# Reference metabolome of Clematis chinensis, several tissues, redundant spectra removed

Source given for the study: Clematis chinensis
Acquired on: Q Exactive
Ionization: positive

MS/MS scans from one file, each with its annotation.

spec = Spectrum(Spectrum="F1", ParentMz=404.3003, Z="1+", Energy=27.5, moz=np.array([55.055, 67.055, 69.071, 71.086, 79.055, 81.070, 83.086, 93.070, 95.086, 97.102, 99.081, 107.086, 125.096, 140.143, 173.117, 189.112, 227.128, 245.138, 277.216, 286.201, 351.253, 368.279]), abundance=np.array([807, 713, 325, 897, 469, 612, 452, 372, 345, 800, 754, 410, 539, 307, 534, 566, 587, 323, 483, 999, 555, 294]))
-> Main product ions: 286.201 C15H28NO4+, 71.086 C5H11+, 55.055 C4H7+. Best ion formula, uncertain: C21H42NO6+.

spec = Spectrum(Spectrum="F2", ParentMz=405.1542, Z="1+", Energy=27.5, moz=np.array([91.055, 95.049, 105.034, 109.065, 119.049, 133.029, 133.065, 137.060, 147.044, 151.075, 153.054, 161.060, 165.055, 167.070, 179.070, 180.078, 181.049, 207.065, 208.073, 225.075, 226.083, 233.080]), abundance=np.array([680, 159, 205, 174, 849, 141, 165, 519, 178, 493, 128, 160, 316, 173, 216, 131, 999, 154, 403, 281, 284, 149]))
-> Fragment formulas: 181.049 C9H9O4+, 119.049 C8H7O+, 91.055 C7H7+. Ion C21H25O8+, likely [M+H]+ of C21H24O8; structure open.
Possible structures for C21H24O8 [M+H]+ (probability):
- COc1cc(C=CCO)ccc1OC(CO)C(=O)c1cc(OC)c(O)c(OC)c1 (in silico) 0.14
- none of these 0.86

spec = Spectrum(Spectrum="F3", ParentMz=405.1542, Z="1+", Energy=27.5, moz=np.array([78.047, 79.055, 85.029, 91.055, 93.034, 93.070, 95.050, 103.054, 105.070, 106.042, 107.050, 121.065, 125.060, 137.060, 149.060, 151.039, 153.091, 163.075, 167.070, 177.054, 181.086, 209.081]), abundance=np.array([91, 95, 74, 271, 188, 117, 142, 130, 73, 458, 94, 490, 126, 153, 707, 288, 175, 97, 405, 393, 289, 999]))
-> Main product ions: 209.081 C11H13O4+, 167.070 C9H11O3+, 149.060 C9H9O2+, 121.065 C8H9O+. Ion C21H25O8+, likely [M+H]+ of C21H24O8; structure open.

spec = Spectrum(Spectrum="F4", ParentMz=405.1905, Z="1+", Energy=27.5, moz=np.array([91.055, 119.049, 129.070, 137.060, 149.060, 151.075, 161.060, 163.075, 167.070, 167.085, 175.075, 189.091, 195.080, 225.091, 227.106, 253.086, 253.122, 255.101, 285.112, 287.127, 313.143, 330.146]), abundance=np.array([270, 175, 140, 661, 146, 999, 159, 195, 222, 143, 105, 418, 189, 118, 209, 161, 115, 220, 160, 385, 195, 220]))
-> Fragments: 287.127 C17H19O4+, 189.091 C12H13O2+, 151.075 C9H11O2+, 137.060 C8H9O2+. Ion C22H29O7+, likely [M+H]+ of C22H28O7; structure open.

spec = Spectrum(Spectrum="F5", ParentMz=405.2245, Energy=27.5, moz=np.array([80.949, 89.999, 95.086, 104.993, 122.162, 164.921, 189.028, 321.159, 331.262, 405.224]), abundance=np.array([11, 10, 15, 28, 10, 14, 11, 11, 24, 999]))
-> No confident match or formula.
